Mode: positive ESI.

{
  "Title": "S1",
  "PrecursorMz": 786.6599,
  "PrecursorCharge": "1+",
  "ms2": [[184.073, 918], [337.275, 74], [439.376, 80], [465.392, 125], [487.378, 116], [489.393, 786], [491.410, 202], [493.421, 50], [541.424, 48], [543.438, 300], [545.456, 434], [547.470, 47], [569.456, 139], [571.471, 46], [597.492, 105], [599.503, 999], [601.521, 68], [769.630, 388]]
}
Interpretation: Level 3: TG 46:5 | C49H84O6 | [M+NH4]+. It comes off at 549 s.
Peak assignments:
  337.275 C21H37O3+
  439.376 C27H51O4+
  465.392 C29H53O4+
  487.378 C31H51O4+
  489.393 C31H53O4+
  491.410 C31H55O4+
  541.424 C35H57O4+
  543.438 C35H59O4+
  545.456 C35H61O4+
  547.470 C35H63O4+
  569.456 C37H61O4+
  571.471 C37H63O4+
  599.503 C39H67O4+
  601.521 C39H69O4+
  769.630 C49H85O6+ (NH3 lost)

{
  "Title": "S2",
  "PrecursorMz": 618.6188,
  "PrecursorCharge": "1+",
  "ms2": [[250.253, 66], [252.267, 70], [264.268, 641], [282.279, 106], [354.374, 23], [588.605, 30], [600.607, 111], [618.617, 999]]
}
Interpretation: Ion formula C41H80NO2+; adduct and structure open. It comes off at 520 s.
Peak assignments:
  250.253 C17H32N+
  252.267 C17H34N+
  264.268 C18H34N+
  282.279 C18H36NO+
  588.605 C40H78NO+ (CH2O lost)
  600.607 C41H78NO+ (H2O lost)
  618.617 C41H80NO2+ precursor

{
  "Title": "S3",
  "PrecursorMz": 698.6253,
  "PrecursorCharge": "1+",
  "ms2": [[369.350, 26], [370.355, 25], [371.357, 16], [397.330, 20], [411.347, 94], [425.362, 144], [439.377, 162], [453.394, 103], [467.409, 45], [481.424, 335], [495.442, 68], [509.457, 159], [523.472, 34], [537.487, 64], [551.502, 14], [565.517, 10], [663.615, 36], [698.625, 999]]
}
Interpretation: Lipid: TG 39:0 (C42H80O6, [M+NH4]+). Only the total of carbons and double bonds is known. It comes off at 557 s.
Peak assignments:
  369.350 C27H45+
  397.330 C24H45O4+
  411.347 C25H47O4+
  425.362 C26H49O4+
  439.377 C27H51O4+
  453.394 C28H53O4+
  467.409 C29H55O4+
  481.424 C30H57O4+
  495.442 C31H59O4+
  509.457 C32H61O4+
  523.472 C33H63O4+
  537.487 C34H65O4+
  551.502 C35H67O4+
  698.625 C42H84NO6+ precursor

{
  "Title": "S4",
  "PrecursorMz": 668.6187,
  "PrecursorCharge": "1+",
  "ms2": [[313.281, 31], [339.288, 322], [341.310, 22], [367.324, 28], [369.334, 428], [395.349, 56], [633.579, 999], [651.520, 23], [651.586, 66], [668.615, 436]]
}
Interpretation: Head-group and chain ions give diacylglycerol: DG 18:1_20:0, C41H78O5, [M+NH4]+. It comes off at 533 s.
Peak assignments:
  339.288 C21H39O3+
  633.579 C41H77O4+ (H2O + NH3 lost)
  668.615 C41H82NO5+ precursor

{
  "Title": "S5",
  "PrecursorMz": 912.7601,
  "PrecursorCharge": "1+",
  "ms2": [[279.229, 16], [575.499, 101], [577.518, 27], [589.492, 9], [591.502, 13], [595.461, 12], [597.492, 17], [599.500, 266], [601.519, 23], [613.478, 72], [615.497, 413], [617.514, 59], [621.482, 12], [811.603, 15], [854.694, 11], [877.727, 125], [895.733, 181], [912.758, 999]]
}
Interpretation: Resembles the [M+NH4]+ spectrum of TG 53:5 (m/z 884.7702); the precursor differs by +CO. That gives C57H98O7 ([M+NH4]+). The link is tentative. It comes off at 545 s.
Peak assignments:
  599.500 C39H67O4+
  601.519 C39H69O4+
  615.497 C39H67O5+
  617.514 C39H69O5+
  895.733 C57H99O7+ (NH3 lost)
  912.758 C57H102NO7+ precursor

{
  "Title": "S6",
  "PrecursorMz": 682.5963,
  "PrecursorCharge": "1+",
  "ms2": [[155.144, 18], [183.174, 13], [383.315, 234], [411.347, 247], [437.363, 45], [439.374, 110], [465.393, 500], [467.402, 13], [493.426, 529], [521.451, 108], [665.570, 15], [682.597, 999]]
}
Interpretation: Lipid: TG 38:1 (C41H76O6, [M+NH4]+). It comes off at 523 s.
Peak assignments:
  383.315 C23H43O4+
  411.347 C25H47O4+
  437.363 C27H49O4+
  465.393 C29H53O4+
  493.426 C31H57O4+
  682.597 C41H80NO6+ precursor

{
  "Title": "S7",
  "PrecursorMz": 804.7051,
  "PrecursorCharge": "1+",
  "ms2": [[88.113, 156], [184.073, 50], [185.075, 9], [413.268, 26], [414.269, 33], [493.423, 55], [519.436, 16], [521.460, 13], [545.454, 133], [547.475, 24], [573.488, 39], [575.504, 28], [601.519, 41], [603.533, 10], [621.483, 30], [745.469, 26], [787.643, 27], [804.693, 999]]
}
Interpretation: Formula only (level 4): ion C50H94NO6+; adduct uncertain. It comes off at 539 s.
Peak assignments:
  88.113 C5H14N+
  184.073 C9H12O4+•
  413.268 C26H37O4+
  493.423 C31H57O4+
  545.454 C35H61O4+
  547.475 C35H63O4+
  573.488 C37H65O4+
  575.504 C37H67O4+
  601.519 C39H69O4+
  603.533 C39H71O4+

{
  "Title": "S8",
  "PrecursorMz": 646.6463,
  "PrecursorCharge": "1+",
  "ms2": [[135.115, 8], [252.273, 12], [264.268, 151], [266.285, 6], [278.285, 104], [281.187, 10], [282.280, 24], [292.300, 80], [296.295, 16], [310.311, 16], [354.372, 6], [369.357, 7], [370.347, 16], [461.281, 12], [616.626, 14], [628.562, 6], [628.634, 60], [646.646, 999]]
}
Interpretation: Ion formula C43H84NO2+; adduct and structure open. Likely class: Sphingolipids. It comes off at 543 s.
Peak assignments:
  264.268 C18H34N+
  266.285 C18H36N+
  278.285 C19H36N+
  282.280 C18H36NO+
  292.300 C20H38N+
  296.295 C19H38NO+
  310.311 C20H40NO+
  354.372 C23H48NO+
  646.646 C43H84NO2+ precursor

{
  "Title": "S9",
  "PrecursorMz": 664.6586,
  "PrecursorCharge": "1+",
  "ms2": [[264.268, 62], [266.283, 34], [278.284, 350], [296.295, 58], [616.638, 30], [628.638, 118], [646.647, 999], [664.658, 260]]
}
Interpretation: Ion formula C43H86NO3+; adduct and structure open. Likely class: Sphingolipids. It comes off at 541 s.
Peak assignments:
  264.268 C18H34N+
  278.284 C19H36N+
  296.295 C19H38NO+
  628.638 C43H82NO+ (2 H2O lost)
  646.647 C43H84NO2+ (H2O lost)
  664.658 C43H86NO3+ precursor

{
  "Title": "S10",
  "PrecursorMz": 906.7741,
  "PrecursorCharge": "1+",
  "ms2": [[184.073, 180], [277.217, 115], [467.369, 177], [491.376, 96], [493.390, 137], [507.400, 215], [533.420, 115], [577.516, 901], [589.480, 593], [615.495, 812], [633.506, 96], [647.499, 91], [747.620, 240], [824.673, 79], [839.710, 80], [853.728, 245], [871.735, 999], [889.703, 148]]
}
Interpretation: Tentative composition C55H104NO8+. It comes off at 529 s.
Peak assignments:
  184.073 C9H12O4+•
  277.217 C18H29O2+
  467.369 C35H47+
  493.390 C30H53O5+
  533.420 C33H57O5+
  577.516 C37H69O4+
  589.480 C37H65O5+
  633.506 C39H69O6+
  839.710 C54H95O6+ (CH9NO2 lost)
  853.728 C55H97O6+ (2 H2O + NH3 lost)
  871.735 C55H99O7+ (H2O + NH3 lost)

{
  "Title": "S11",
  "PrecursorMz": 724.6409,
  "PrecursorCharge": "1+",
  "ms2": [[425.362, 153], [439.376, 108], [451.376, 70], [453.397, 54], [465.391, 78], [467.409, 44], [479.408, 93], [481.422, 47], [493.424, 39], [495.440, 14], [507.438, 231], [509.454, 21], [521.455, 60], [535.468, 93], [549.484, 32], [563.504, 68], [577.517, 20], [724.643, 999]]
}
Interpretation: Lipid: TG 41:1 (C44H82O6, [M+NH4]+). It comes off at 559 s.
Peak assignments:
  425.362 C26H49O4+
  439.376 C27H51O4+
  451.376 C28H51O4+
  465.391 C29H53O4+
  467.409 C29H55O4+
  479.408 C30H55O4+
  481.422 C30H57O4+
  493.424 C31H57O4+
  495.440 C31H59O4+
  507.438 C32H59O4+
  509.454 C32H61O4+
  521.455 C33H61O4+
  563.504 C36H67O4+
  577.517 C37H69O4+
  724.643 C44H86NO6+ precursor

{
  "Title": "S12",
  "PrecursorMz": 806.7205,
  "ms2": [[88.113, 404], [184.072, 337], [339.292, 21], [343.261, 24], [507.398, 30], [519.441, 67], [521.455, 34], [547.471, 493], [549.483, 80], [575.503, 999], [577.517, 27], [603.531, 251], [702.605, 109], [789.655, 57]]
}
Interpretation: Unassigned. It comes off at 553 s.

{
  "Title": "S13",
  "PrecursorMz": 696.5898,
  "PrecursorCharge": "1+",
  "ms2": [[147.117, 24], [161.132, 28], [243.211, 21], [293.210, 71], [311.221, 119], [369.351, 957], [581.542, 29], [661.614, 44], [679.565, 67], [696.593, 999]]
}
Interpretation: Likely formula C45H74O4 ([M+NH4]+, ion C45H78NO4+). It comes off at 554 s.
Peak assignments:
  293.210 C18H29O3+
  311.221 C18H31O4+
  369.351 C27H45+
  679.565 C45H75O4+ (NH3 lost)
  696.593 C45H78NO4+ precursor

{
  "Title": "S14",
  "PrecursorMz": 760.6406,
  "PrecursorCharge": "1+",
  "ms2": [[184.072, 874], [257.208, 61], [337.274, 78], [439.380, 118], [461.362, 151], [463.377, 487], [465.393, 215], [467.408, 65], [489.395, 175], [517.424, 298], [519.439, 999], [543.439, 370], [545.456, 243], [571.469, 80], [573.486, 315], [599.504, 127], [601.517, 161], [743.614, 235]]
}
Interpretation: Level 3: TG 44:4 | C47H82O6 | [M+NH4]+. Sum composition; the individual chains are not resolved. It comes off at 544 s.
Peak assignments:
  337.274 C21H37O3+
  439.380 C27H51O4+
  461.362 C29H49O4+
  463.377 C29H51O4+
  465.393 C29H53O4+
  467.408 C29H55O4+
  489.395 C31H53O4+
  517.424 C33H57O4+
  519.439 C33H59O4+
  543.439 C35H59O4+
  545.456 C35H61O4+
  571.469 C37H63O4+
  573.486 C37H65O4+
  599.504 C39H67O4+
  601.517 C39H69O4+
  743.614 C47H83O6+ (NH3 lost)

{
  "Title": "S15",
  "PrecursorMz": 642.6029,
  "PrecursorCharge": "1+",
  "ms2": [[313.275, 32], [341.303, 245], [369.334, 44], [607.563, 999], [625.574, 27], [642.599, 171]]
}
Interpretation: [M+NH4]+ of DG 18:0_18:0, C39H76O5 (rule-based lipid annotation). The spectrum gives chain length, not branching or attachment site. It comes off at 530 s.
Peak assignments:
  341.303 C21H41O3+
  607.563 C39H75O4+ (H2O + NH3 lost)
  642.599 C39H80NO5+ precursor

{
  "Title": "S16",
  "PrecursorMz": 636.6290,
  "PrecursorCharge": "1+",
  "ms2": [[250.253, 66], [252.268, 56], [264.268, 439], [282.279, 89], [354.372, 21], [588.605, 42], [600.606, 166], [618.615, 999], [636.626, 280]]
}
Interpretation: Cer 18:1;O2/23:0, C41H81NO3, [M+H]+; ceramide by its class-specific fragments. Double-bond positions are not determined. It comes off at 520 s.
Peak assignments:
  250.253 C17H32N+
  252.268 C17H34N+
  264.268 C18H34N+
  282.279 C18H36NO+
  588.605 C40H78NO+ (CH4O2 lost)
  600.606 C41H78NO+ (2 H2O lost)
  618.615 C41H80NO2+ (H2O lost)
  636.626 C41H82NO3+ precursor

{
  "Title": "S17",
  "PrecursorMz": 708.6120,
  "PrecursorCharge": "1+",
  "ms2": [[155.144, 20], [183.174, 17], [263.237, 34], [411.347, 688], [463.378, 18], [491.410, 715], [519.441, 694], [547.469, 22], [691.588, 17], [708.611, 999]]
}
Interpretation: Level 3: TG 40:2 | C43H78O6 | [M+NH4]+. Sum composition; the individual chains are not resolved. It comes off at 528 s.
Peak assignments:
  263.237 C18H31O+
  411.347 C25H47O4+
  491.410 C31H55O4+
  519.441 C33H59O4+
  708.611 C43H82NO6+ precursor

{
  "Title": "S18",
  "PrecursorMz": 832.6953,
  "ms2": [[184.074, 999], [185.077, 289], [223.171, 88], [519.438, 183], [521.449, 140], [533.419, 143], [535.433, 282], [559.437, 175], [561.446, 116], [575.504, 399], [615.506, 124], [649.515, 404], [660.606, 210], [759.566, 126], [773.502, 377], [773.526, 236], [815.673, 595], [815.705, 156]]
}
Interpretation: Unassigned. It comes off at 529 s.

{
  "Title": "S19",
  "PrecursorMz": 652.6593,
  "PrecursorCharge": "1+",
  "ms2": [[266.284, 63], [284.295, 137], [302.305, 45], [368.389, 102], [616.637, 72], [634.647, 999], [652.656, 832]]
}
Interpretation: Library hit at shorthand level: Cer 42:0;O2 | C42H85NO3 | [M+H]+. It comes off at 541 s.
Peak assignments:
  266.284 C18H36N+
  284.295 C18H38NO+
  302.305 C18H40NO2+
  368.389 C24H50NO+
  616.637 C42H82NO+ (2 H2O lost)
  634.647 C42H84NO2+ (H2O lost)
  652.656 C42H86NO3+ precursor

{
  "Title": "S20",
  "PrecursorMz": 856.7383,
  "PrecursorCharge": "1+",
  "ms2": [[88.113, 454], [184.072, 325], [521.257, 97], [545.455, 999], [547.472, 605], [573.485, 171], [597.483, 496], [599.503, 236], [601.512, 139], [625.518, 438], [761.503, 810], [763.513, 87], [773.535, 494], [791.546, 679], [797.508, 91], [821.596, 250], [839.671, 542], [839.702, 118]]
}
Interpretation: Formula only (level 4): ion C54H98NO6+; adduct uncertain. It comes off at 550 s.
Peak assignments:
  184.072 C9H12O4+•
  545.455 C35H61O4+
  547.472 C35H63O4+
  573.485 C37H65O4+
  599.503 C39H67O4+
  625.518 C41H69O4+

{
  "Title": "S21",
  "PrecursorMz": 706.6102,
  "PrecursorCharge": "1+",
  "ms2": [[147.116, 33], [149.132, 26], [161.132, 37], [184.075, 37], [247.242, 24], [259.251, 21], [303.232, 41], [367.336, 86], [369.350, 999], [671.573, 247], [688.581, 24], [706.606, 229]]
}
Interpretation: Lipid CE 20:4;O (C47H76O3, [M+NH4]+); chains and positions are not fixed. It comes off at 552 s.
Peak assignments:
  303.232 C20H31O2+
  367.336 C27H43+
  369.350 C27H45+
  671.573 C47H75O2+ (H2O + NH3 lost)
  706.606 C47H80NO3+ precursor

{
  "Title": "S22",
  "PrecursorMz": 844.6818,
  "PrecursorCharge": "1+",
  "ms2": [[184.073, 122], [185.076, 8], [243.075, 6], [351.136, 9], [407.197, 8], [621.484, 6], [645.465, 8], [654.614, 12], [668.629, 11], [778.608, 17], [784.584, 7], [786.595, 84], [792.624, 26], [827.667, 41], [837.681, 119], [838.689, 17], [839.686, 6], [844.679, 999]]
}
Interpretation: [M+H]+ of PC 40:1, C48H94NO8P (rule-based lipid annotation). It comes off at 524 s.
Peak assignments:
  184.073 C5H15NO4P+
  407.197 C22H32O5P+
  621.484 C34H70O7P+
  778.608 C46H85NO6P+ (C2H10O2 lost)
  792.624 C47H87NO6P+ (CH8O2 lost)
  844.679 C48H95NO8P+ precursor

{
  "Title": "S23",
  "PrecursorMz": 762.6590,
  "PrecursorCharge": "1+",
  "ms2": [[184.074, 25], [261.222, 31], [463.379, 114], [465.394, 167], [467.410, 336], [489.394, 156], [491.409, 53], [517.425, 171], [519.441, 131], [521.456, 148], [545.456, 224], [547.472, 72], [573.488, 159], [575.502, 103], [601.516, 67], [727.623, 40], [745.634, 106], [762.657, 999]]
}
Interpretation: triacylglycerol; TG 44:3; C47H84O6; [M+NH4]+. It comes off at 559 s.
Peak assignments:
  261.222 C18H29O+
  463.379 C29H51O4+
  465.394 C29H53O4+
  467.410 C29H55O4+
  489.394 C31H53O4+
  491.409 C31H55O4+
  517.425 C33H57O4+
  519.441 C33H59O4+
  521.456 C33H61O4+
  545.456 C35H61O4+
  547.472 C35H63O4+
  573.488 C37H65O4+
  575.502 C37H67O4+
  601.516 C39H69O4+
  727.623 C47H83O5+ (H2O + NH3 lost)
  745.634 C47H85O6+ (NH3 lost)
  762.657 C47H88NO6+ precursor

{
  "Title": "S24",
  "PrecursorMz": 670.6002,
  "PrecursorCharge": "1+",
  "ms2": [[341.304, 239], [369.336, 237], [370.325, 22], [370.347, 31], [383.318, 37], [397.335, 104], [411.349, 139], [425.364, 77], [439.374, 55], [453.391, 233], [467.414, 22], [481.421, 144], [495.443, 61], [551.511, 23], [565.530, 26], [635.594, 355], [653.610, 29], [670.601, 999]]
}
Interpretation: triacylglycerol; TG 37:0; C40H76O6; [M+NH4]+. Only the total of carbons and double bonds is known. It comes off at 533 s.
Peak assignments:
  341.304 C21H41O3+
  369.336 C23H45O3+
  383.318 C23H43O4+
  411.349 C25H47O4+
  425.364 C26H49O4+
  453.391 C28H53O4+
  495.443 C31H59O4+
  670.601 C40H80NO6+ precursor

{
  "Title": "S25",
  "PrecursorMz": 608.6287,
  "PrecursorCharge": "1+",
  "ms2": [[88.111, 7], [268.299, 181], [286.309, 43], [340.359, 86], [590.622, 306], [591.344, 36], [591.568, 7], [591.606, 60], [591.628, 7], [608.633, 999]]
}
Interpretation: Likely formula C40H81NO2 ([M+H]+, ion C40H82NO2+). It comes off at 535 s.
Ranked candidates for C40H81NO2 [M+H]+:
  0.30 N-[(2S,3R)-3-hydroxyoctadecan-2-yl]docosanamide, CCCCCCCCCCCCCCCCCCCCCC(=O)NC(C)C(O)CCCCCCCCCCCCCCC
  0.05 CCCCCCCCCCCCCCCCCCCCCC(=O)NC(CO)CCCCCCCCCCCCCCCC (in silico)
  0.65 other
Peak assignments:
  268.299 C18H38N+
  286.309 C18H40NO+
  340.359 C22H46NO+
  590.622 C40H80NO+ (H2O lost)
  591.606 C40H79O2+ (NH3 lost)
  608.633 C40H82NO2+ precursor

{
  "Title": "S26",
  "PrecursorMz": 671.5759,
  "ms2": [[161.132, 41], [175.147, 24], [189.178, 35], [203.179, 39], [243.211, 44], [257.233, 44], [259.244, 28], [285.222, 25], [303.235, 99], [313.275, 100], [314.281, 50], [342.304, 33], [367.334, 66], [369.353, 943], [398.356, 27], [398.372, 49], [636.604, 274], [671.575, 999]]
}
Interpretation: Not annotated. It comes off at 551 s.

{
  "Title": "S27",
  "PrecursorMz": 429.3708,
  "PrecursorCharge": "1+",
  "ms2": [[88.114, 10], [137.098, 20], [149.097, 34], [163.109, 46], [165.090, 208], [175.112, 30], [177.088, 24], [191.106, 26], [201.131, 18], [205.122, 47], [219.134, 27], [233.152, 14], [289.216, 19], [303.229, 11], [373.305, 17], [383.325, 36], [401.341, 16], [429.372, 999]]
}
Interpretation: Ion formula C29H49O2+; adduct and structure open. It comes off at 548 s.
Ranked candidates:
  0.12 Cc1c(C)c2c(c(C)c1O)C=CC(C)(CCCC(C)CCCC(C)CCCC(C)C)O2 as [M+H]+
  0.09 Tocopherylquinone, CC1=C(C)C(=O)C(CCC(C)(O)CCCC(C)CCCC(C)CCCC(C)C)=C(C)C1=O as [M+H-H2O]+
  0.04 Cc1c(C)c2c(c(C)c1O)CCC(C)(CCCC(C)CCCC(C)CCCC(C)(C)O)O2 as [M+H-H2O]+
  0.03 13-hydroxy-alpha-tocopherol, Cc1c(C)c2c(c(C)c1O)CCC(C)(CCCC(C)CCCC(C)CCCC(C)CO)O2 as [M+H-H2O]+
  0.72 other
Peak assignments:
  149.097 C10H13O+
  165.090 C10H13O2+
  175.112 C12H15O+
  191.106 C12H15O2+
  205.122 C13H17O2+
  289.216 C19H29O2+
  401.341 C27H45O2+ (C2H4 lost)
  429.372 C29H49O2+ precursor

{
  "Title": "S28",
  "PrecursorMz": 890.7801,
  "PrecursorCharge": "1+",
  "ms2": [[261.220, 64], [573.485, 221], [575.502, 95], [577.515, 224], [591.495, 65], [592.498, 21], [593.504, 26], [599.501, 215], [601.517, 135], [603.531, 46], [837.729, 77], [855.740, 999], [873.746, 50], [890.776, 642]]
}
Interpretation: Likely formula C55H100O7 ([M+NH4]+, ion C55H104NO7+). It comes off at 555 s.
Peak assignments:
  261.220 C18H29O+
  573.485 C37H65O4+
  575.502 C37H67O4+
  591.495 C37H67O5+
  601.517 C39H69O4+
  837.729 C55H97O5+ (2 H2O + NH3 lost)
  855.740 C55H99O6+ (H2O + NH3 lost)
  890.776 C55H104NO7+ precursor

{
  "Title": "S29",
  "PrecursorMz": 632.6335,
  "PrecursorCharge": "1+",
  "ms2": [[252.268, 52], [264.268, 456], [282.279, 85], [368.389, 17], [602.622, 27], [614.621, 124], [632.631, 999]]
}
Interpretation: Ion formula C42H82NO2+; adduct and structure open. It comes off at 533 s.
Peak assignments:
  252.268 C17H34N+
  264.268 C18H34N+
  282.279 C18H36NO+
  602.622 C41H80NO+ (CH2O lost)
  614.621 C42H80NO+ (H2O lost)
  632.631 C42H82NO2+ precursor

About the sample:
Source: Homo sapiens
Sample: clinical group: Sudden Infant Death Syndrome; material: postmortem serum; method: positive mode
Title: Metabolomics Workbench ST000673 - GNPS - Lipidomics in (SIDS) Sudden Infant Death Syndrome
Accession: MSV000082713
